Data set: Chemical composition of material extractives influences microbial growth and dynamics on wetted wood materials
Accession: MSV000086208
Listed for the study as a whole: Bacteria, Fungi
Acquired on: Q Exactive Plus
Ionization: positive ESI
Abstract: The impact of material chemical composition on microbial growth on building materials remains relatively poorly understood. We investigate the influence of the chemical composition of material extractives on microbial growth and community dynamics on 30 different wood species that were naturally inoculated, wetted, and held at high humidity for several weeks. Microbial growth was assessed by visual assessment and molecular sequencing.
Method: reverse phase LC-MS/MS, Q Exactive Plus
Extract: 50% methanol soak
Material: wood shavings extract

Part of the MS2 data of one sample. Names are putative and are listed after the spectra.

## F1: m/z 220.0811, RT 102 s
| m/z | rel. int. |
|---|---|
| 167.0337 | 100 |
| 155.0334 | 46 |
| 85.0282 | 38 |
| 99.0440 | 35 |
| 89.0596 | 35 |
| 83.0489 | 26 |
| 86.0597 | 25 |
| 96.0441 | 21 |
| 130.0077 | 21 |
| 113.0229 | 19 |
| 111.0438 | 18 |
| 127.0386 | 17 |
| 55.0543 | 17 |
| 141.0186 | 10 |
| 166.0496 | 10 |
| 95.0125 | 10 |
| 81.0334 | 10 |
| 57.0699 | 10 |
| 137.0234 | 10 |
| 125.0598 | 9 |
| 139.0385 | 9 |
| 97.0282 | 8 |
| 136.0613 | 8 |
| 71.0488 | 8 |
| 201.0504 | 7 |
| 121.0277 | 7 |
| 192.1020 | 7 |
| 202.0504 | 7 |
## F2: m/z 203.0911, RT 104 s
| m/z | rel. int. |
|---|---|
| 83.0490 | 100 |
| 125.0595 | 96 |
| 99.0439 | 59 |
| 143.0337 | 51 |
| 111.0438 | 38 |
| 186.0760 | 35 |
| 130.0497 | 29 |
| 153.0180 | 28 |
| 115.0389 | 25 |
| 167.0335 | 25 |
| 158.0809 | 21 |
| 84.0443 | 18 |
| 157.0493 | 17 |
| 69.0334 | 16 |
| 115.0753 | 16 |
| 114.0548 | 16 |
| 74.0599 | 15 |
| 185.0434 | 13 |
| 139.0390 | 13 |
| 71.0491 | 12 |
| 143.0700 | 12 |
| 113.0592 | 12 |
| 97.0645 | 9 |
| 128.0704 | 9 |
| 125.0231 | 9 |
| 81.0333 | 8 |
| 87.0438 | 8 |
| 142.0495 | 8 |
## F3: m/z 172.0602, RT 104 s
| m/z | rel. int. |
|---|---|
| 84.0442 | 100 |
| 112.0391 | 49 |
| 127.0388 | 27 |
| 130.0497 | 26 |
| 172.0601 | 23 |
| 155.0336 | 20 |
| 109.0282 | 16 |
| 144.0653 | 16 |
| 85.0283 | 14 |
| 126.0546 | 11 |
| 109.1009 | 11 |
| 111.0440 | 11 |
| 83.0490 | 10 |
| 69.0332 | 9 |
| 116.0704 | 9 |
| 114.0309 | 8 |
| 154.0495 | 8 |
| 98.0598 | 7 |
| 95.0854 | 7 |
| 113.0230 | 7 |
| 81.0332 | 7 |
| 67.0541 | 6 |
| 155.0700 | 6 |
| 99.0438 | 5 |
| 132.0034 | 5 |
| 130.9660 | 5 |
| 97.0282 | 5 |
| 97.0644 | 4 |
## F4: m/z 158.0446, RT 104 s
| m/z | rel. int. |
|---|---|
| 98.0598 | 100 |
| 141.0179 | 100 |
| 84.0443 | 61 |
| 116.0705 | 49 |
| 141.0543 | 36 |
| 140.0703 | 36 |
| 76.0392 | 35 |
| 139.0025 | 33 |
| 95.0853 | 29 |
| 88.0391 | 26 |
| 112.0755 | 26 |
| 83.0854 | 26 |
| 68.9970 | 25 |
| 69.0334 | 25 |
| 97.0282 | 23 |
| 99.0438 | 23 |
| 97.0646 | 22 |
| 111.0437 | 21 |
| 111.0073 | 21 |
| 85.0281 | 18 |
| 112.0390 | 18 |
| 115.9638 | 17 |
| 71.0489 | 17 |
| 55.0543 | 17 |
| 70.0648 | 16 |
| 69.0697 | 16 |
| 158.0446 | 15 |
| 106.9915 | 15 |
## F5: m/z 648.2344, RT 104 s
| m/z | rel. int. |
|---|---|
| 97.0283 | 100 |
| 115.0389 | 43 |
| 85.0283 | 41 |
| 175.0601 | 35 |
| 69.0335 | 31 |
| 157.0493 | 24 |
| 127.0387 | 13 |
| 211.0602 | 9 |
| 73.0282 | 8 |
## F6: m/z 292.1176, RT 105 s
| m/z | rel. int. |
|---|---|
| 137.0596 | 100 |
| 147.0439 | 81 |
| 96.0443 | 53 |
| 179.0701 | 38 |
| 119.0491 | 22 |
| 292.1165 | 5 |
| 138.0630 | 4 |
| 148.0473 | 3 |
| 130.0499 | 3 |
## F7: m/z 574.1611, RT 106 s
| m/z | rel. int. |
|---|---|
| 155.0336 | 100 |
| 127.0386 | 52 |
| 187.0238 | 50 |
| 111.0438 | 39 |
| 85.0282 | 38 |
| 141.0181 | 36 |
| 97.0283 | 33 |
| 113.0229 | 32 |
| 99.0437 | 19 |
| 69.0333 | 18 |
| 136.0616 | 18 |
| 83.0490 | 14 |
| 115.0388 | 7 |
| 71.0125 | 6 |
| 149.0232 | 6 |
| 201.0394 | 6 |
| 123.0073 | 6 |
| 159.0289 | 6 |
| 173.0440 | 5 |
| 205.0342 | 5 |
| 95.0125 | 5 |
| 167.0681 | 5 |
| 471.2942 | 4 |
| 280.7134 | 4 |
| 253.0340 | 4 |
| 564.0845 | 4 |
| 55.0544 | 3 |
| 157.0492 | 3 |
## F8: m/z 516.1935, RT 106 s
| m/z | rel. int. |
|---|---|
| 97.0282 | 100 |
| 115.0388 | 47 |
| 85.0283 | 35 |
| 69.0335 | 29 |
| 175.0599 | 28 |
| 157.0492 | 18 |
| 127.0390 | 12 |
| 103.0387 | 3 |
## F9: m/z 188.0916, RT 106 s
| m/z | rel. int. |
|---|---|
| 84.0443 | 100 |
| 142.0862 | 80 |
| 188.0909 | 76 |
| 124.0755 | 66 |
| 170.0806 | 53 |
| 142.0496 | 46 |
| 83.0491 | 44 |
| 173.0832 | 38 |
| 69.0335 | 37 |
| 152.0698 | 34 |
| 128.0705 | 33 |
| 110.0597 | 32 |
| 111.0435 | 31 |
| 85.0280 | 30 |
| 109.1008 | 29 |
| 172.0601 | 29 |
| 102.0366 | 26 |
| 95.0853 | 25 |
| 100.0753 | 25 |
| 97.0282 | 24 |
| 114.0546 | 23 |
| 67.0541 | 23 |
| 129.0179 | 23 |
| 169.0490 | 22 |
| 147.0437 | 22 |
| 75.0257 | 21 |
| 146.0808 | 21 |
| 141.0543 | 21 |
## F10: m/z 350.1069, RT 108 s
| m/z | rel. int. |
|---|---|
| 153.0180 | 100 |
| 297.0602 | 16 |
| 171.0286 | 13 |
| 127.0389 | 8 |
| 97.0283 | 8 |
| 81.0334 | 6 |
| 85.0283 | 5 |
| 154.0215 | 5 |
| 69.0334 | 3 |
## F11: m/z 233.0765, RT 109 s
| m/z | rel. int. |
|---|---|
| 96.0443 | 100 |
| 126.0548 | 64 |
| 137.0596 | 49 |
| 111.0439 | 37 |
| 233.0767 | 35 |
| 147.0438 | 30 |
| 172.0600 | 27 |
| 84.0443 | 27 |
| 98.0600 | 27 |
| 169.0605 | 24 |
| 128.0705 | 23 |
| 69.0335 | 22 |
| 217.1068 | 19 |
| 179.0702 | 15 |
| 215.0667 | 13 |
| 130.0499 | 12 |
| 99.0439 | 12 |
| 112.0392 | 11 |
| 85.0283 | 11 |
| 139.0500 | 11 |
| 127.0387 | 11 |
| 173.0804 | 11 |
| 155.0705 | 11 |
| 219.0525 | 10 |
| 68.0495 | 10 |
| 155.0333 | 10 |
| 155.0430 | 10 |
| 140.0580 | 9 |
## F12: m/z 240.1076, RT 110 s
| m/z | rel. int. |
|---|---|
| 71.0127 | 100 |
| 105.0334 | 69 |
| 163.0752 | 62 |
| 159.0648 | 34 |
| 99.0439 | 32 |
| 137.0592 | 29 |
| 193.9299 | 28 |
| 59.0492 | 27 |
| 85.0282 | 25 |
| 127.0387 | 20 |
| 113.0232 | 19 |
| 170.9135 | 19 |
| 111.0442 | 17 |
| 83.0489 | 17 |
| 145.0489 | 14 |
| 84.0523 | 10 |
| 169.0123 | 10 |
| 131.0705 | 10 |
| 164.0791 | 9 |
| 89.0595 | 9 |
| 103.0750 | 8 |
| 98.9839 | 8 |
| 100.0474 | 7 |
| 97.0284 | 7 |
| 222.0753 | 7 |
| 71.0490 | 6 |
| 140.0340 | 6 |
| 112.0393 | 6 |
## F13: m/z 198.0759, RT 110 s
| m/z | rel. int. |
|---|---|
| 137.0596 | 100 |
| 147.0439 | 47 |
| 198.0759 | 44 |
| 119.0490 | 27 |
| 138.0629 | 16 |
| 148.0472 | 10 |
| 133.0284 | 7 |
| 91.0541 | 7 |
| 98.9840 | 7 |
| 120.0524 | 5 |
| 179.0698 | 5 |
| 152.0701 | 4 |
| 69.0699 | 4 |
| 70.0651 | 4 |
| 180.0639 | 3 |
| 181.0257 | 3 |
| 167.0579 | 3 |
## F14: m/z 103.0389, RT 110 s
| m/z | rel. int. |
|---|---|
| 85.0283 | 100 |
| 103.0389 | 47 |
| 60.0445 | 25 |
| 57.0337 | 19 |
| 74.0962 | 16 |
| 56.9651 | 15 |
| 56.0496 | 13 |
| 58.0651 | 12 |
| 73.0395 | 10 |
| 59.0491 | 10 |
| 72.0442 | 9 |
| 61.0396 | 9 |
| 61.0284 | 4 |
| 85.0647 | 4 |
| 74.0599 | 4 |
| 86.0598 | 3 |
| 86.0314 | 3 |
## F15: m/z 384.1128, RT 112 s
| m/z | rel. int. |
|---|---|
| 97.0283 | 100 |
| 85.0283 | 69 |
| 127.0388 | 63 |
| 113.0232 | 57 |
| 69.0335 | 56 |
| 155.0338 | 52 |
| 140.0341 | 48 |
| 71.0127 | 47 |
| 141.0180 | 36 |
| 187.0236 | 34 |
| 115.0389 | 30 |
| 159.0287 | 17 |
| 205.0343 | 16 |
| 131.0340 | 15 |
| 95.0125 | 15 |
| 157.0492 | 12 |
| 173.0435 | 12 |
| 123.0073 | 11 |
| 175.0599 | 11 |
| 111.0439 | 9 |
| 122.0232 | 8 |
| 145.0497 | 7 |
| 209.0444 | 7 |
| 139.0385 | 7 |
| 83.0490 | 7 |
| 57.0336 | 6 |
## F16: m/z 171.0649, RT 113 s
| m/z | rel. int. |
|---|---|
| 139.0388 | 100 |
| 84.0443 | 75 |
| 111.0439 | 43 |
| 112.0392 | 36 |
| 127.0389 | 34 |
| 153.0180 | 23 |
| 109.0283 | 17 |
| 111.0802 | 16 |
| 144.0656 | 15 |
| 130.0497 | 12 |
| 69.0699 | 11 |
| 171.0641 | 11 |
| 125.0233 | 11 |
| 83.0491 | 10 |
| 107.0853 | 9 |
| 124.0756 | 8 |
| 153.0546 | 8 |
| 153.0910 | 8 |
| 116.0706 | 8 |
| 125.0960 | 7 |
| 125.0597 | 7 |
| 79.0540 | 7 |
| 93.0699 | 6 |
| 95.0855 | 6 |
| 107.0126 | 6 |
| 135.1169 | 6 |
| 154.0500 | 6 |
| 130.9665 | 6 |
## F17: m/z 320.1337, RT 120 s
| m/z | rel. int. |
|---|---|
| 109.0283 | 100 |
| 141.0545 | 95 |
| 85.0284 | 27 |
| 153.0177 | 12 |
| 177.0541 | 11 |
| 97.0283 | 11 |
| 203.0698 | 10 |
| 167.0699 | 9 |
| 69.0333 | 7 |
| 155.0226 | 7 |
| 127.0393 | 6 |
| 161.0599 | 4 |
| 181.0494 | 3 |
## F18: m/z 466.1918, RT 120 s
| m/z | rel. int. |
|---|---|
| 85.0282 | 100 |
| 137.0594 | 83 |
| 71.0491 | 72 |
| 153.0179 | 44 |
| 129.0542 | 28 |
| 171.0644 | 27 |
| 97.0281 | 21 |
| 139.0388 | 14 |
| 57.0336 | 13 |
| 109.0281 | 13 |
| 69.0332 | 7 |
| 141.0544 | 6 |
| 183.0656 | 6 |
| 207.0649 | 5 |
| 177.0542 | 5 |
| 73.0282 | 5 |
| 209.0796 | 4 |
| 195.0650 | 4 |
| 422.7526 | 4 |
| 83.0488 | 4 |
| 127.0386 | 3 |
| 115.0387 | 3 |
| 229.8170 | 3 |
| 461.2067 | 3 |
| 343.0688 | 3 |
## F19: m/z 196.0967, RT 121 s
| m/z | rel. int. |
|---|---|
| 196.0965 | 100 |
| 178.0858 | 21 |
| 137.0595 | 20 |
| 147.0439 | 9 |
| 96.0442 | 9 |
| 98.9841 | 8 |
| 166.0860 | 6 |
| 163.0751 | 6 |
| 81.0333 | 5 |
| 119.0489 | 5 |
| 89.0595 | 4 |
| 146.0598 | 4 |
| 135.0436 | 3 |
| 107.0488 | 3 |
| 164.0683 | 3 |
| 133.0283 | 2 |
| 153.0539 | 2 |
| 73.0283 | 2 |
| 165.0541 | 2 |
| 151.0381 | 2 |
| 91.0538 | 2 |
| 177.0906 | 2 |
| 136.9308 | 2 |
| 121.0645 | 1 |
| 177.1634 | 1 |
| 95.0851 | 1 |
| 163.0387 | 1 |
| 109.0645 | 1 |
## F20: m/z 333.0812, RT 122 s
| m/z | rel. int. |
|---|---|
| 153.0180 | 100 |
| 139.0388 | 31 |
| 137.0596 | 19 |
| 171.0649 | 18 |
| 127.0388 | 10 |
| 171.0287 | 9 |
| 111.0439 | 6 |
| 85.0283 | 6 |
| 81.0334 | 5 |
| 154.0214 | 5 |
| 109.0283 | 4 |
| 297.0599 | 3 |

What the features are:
F1 (220.0811): Ion formula C8H14NO6+; adduct and structure open.
Peaks:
- 55.0543 = C4H7+
- 57.0699 = C4H9+
- 71.0488 = C4H7O+
- 81.0334 = C5H5O+
- 83.0489 = C5H7O+
- 85.0282 = C4H5O2+
- 89.0596 = C4H9O2+
- 95.0125 = C5H3O2+
- 97.0282 = C5H5O2+
- 99.0440 = C5H7O2+
- 111.0438 = C6H7O2+
- 113.0229 = C5H5O3+
- 121.0277 = C7H5O2+
- 125.0598 = C7H9O2+
- 127.0386 = C6H7O3+
- 137.0234 = C7H5O3+
- 139.0385 = C7H7O3+
- 141.0186 = C6H5O4+
- 155.0334 = C7H7O4+
- 166.0496 = C8H8NO3+
- 167.0337 = C8H7O4+
F2 (203.0911): Ion formula C9H15O5+; adduct and structure open.
Peaks:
- 69.0334 = C4H5O+
- 71.0491 = C4H7O+
- 81.0333 = C5H5O+
- 83.0490 = C5H7O+
- 87.0438 = C4H7O2+
- 97.0645 = C6H9O+
- 99.0439 = C5H7O2+
- 111.0438 = C6H7O2+
- 113.0592 = C6H9O2+
- 115.0389 = C5H7O3+
- 115.0753 = C6H11O2+
- 125.0231 = C6H5O3+
- 125.0595 = C7H9O2+
- 139.0390 = C7H7O3+
- 143.0337 = C6H7O4+
- 143.0700 = C7H11O3+
- 157.0493 = C7H9O4+
F3 (172.0602): Ion formula C7H10NO4+; adduct and structure open.
Peaks:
- 67.0541 = C5H7+
- 69.0332 = C4H5O+
- 81.0332 = C5H5O+
- 83.0490 = C5H7O+
- 84.0442 = C4H6NO+
- 85.0283 = C4H5O2+
- 97.0282 = C5H5O2+
- 97.0644 = C6H9O+
- 98.0598 = C5H8NO+
- 99.0438 = C5H7O2+
- 109.0282 = C6H5O2+
- 111.0440 = C6H7O2+
- 112.0391 = C5H6NO2+
- 113.0230 = C5H5O3+
- 116.0704 = C5H10NO2+
- 126.0546 = C6H8NO2+
- 127.0388 = C6H7O3+
- 130.0497 = C5H8NO3+
- 144.0653 = C6H10NO3+
- 154.0495 = C7H8NO3+
- 155.0336 = C7H7O4+
- 172.0601 = C7H10NO4+ precursor
F4 (158.0446): Ion formula C6H8NO4+; adduct and structure open.
Peaks:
- 55.0543 = C4H7+
- 68.9970 = C3HO2+
- 69.0334 = C4H5O+
- 70.0648 = C4H8N+
- 71.0489 = C4H7O+
- 76.0392 = C2H6NO2+
- 84.0443 = C4H6NO+
- 85.0281 = C4H5O2+
- 88.0391 = C3H6NO2+
- 97.0282 = C5H5O2+
- 99.0438 = C5H7O2+
- 111.0073 = C5H3O3+
- 112.0390 = C5H6NO2+
- 141.0179 = C6H5O4+
- 158.0446 = C6H8NO4+ precursor
F5 (648.2344): Ion formula C24H42NO19+; adduct and structure open.
Peaks:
- 69.0335 = C4H5O+
- 73.0282 = C3H5O2+
- 85.0283 = C4H5O2+
- 97.0283 = C5H5O2+
- 115.0389 = C5H7O3+
- 127.0387 = C6H7O3+
- 157.0493 = C7H9O4+
- 175.0601 = C7H11O5+
- 211.0602 = C10H11O5+
F6 (292.1176): Tentative composition C15H18NO5+.
Peaks:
- 96.0443 = C5H6NO+
- 119.0491 = C8H7O+
- 137.0596 = C8H9O2+
- 147.0439 = C9H7O2+
- 179.0701 = C10H11O3+
- 292.1165 = C15H18NO5+ precursor
F7 (574.1611): Tentative composition C20H32NO18+.
Peaks:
- 69.0333 = C4H5O+
- 71.0125 = C3H3O2+
- 83.0490 = C5H7O+
- 85.0282 = C4H5O2+
- 95.0125 = C5H3O2+
- 97.0283 = C5H5O2+
- 99.0437 = C5H7O2+
- 111.0438 = C6H7O2+
- 113.0229 = C5H5O3+
- 115.0388 = C5H7O3+
- 127.0386 = C6H7O3+
- 141.0181 = C6H5O4+
- 149.0232 = C8H5O3+
- 155.0336 = C7H7O4+
- 159.0289 = C6H7O5+
- 173.0440 = C7H9O5+
- 187.0238 = C7H7O6+
- 201.0394 = C8H9O6+
- 205.0342 = C7H9O7+
F8 (516.1935): C19H34NO15+; most likely C19H30O15 as [M+NH4]+. No structure assigned.
Peaks:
- 69.0335 = C4H5O+
- 85.0283 = C4H5O2+
- 97.0282 = C5H5O2+
- 115.0388 = C5H7O3+
- 127.0390 = C6H7O3+
- 157.0492 = C7H9O4+
- 175.0599 = C7H11O5+
F9 (188.0916): C8H14NO4+; most likely C8H13NO4 as [M+H]+. No structure assigned.
Peaks:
- 67.0541 = C5H7+
- 69.0335 = C4H5O+
- 83.0491 = C5H7O+
- 84.0443 = C4H6NO+
- 85.0280 = C4H5O2+
- 95.0853 = C7H11+
- 97.0282 = C5H5O2+
- 100.0753 = C5H10NO+
- 110.0597 = C6H8NO+
- 111.0435 = C6H7O2+
- 114.0546 = C5H8NO2+
- 124.0755 = C7H10NO+
- 128.0705 = C6H10NO2+
- 129.0179 = C5H5O4+
- 141.0543 = C7H9O3+
- 142.0496 = C6H8NO3+
- 142.0862 = C7H12NO2+
- 146.0808 = C6H12NO3+
- 152.0698 = C8H10NO2+
- 170.0806 = C8H12NO3+
- 172.0601 = C7H10NO4+
- 188.0909 = C8H14NO4+ precursor
F10 (350.1069): C13H20NO10+; most likely C13H16O10 as [M+NH4]+. No structure assigned. Class: Benzene and substituted derivatives.
Chance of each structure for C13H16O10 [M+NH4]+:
- 6-O-galloyl-glucose, O=C(OCC1OC(O)C(O)C(O)C1O)c1cc(O)c(O)c(O)c1, p=0.17
- 6-O-Galloylglucose, O=CC(O)C(O)C(O)C(O)COC(=O)c1cc(O)c(O)c(O)c1, p=0.04
- something else, p=0.79
Peaks:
- 81.0334 = C5H5O+
- 85.0283 = C4H5O2+
- 97.0283 = C5H5O2+
- 127.0389 = C6H7O3+
- 153.0180 = C7H5O4+
- 171.0286 = C7H7O5+
- 297.0602 = C13H13O8+
F11 (233.0765): C8H13N2O6+; most likely C8H12N2O6 as [M+H]+. No structure assigned.
Peaks:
- 68.0495 = C4H6N+
- 69.0335 = C4H5O+
- 84.0443 = C4H6NO+
- 85.0283 = C4H5O2+
- 96.0443 = C5H6NO+
- 98.0600 = C5H8NO+
- 99.0439 = C5H7O2+
- 111.0439 = C6H7O2+
- 112.0392 = C5H6NO2+
- 126.0548 = C6H8NO2+
- 127.0387 = C6H7O3+
- 128.0705 = C6H10NO2+
- 130.0499 = C5H8NO3+
- 139.0500 = C6H7N2O2+
- 155.0333 = C7H7O4+
- 169.0605 = C7H9N2O3+
- 172.0600 = C7H10NO4+
- 215.0667 = C8H11N2O5+
- 233.0767 = C8H13N2O6+ precursor
F12 (240.1076): C8H18NO7+; most likely C8H14O7 as [M+NH4]+. No structure assigned.
Peaks:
- 59.0492 = C3H7O+
- 71.0127 = C3H3O2+
- 71.0490 = C4H7O+
- 83.0489 = C5H7O+
- 85.0282 = C4H5O2+
- 89.0595 = C4H9O2+
- 97.0284 = C5H5O2+
- 99.0439 = C5H7O2+
- 103.0750 = C5H11O2+
- 105.0334 = C7H5O+
- 111.0442 = C6H7O2+
- 113.0232 = C5H5O3+
- 127.0387 = C6H7O3+
- 131.0705 = C6H11O3+
- 145.0489 = C6H9O4+
- 159.0648 = C7H11O4+
F13 (198.0759): Ion formula C9H12NO4+; adduct and structure open.
Peaks:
- 91.0541 = C7H7+
- 119.0490 = C8H7O+
- 133.0284 = C8H5O2+
- 137.0596 = C8H9O2+
- 152.0701 = C8H10NO2+
- 198.0759 = C9H12NO4+ precursor
F14 (103.0389): C4H7O3+; most likely C4H6O3 as [M+H]+. No structure assigned.
Chance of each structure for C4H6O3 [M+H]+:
- Acetoacetic acid, CC(=O)CC(=O)O, p=0.29
- T-HCA, O=C(O)C=CCO, p=0.08
- something else, p=0.63
Peaks:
- 57.0337 = C3H5O+
- 59.0491 = C3H7O+
- 61.0284 = C2H5O2+
- 85.0283 = C4H5O2+
- 103.0389 = C4H7O3+ precursor
F15 (384.1128): Tentative composition C13H22NO12+.
Peaks:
- 57.0336 = C3H5O+
- 69.0335 = C4H5O+
- 71.0127 = C3H3O2+
- 83.0490 = C5H7O+
- 85.0283 = C4H5O2+
- 95.0125 = C5H3O2+
- 97.0283 = C5H5O2+
- 111.0439 = C6H7O2+
- 113.0232 = C5H5O3+
- 115.0389 = C5H7O3+
- 127.0388 = C6H7O3+
- 131.0340 = C5H7O4+
- 139.0385 = C7H7O3+
- 141.0180 = C6H5O4+
- 145.0497 = C6H9O4+
- 155.0338 = C7H7O4+
- 157.0492 = C7H9O4+
- 159.0287 = C6H7O5+
- 173.0435 = C7H9O5+
- 175.0599 = C7H11O5+
- 187.0236 = C7H7O6+
- 205.0343 = C7H9O7+
- 209.0444 = C10H9O5+
F16 (171.0649): C8H11O4+; most likely C8H10O4 as [M+H]+. No structure assigned.
Peaks:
- 69.0699 = C5H9+
- 79.0540 = C6H7+
- 83.0491 = C5H7O+
- 93.0699 = C7H9+
- 109.0283 = C6H5O2+
- 111.0439 = C6H7O2+
- 125.0233 = C6H5O3+
- 125.0597 = C7H9O2+
- 127.0389 = C6H7O3+
- 139.0388 = C7H7O3+
- 153.0546 = C8H9O3+
- 171.0641 = C8H11O4+ precursor
F17 (320.1337): Ion formula C13H22NO8+; adduct and structure open. Class: Organooxygen compounds.
Peaks:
- 69.0333 = C4H5O+
- 85.0284 = C4H5O2+
- 97.0283 = C5H5O2+
- 109.0283 = C6H5O2+
- 127.0393 = C6H7O3+
- 141.0545 = C7H9O3+
- 153.0177 = C7H5O4+
- 167.0699 = C9H11O3+
- 177.0541 = C10H9O3+
- 203.0698 = C12H11O3+
F18 (466.1918): C19H32NO12+; most likely C19H28O12 as [M+NH4]+. No structure assigned. Class: Organooxygen compounds.
Chance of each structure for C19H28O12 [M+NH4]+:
- COc1cc(O)ccc1OC1OC(COC2OC(C)C(O)C(O)C2O)C(O)C(O)C1O, p=0.07
- COc1cc(OC2OC(COC3OC(C)C(O)C(O)C3O)C(O)C(O)C2O)ccc1O, p=0.04
- something else, p=0.89
Peaks:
- 57.0336 = C3H5O+
- 69.0332 = C4H5O+
- 71.0491 = C4H7O+
- 73.0282 = C3H5O2+
- 85.0282 = C4H5O2+
- 97.0281 = C5H5O2+
- 109.0281 = C6H5O2+
- 129.0542 = C6H9O3+
- 137.0594 = C8H9O2+
- 139.0388 = C7H7O3+
- 141.0544 = C7H9O3+
- 153.0179 = C7H5O4+
- 171.0644 = C8H11O4+
- 177.0542 = C10H9O3+
- 183.0656 = C9H11O4+
- 207.0649 = C11H11O4+
- 209.0796 = C11H13O4+
F19 (196.0967): Ion formula C10H14NO3+; adduct and structure open.
Peaks:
- 73.0283 = C3H5O2+
- 81.0333 = C5H5O+
- 89.0595 = C4H9O2+
- 91.0538 = C7H7+
- 95.0851 = C7H11+
- 96.0442 = C5H6NO+
- 107.0488 = C7H7O+
- 109.0645 = C7H9O+
- 119.0489 = C8H7O+
- 121.0645 = C8H9O+
- 133.0283 = C8H5O2+
- 135.0436 = C8H7O2+
- 137.0595 = C8H9O2+
- 146.0598 = C9H8NO+
- 147.0439 = C9H7O2+
- 151.0381 = C8H7O3+
- 153.0539 = C8H9O3+
- 165.0541 = C9H9O3+
- 166.0860 = C9H12NO2+
- 178.0858 = C10H12NO2+
- 196.0965 = C10H14NO3+ precursor
F20 (333.0812): Ion formula C13H17O10+; adduct and structure open.
Peaks:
- 81.0334 = C5H5O+
- 85.0283 = C4H5O2+
- 111.0439 = C6H7O2+
- 127.0388 = C6H7O3+
- 137.0596 = C8H9O2+
- 139.0388 = C7H7O3+
- 153.0180 = C7H5O4+
- 171.0287 = C7H7O5+
- 171.0649 = C8H11O4+
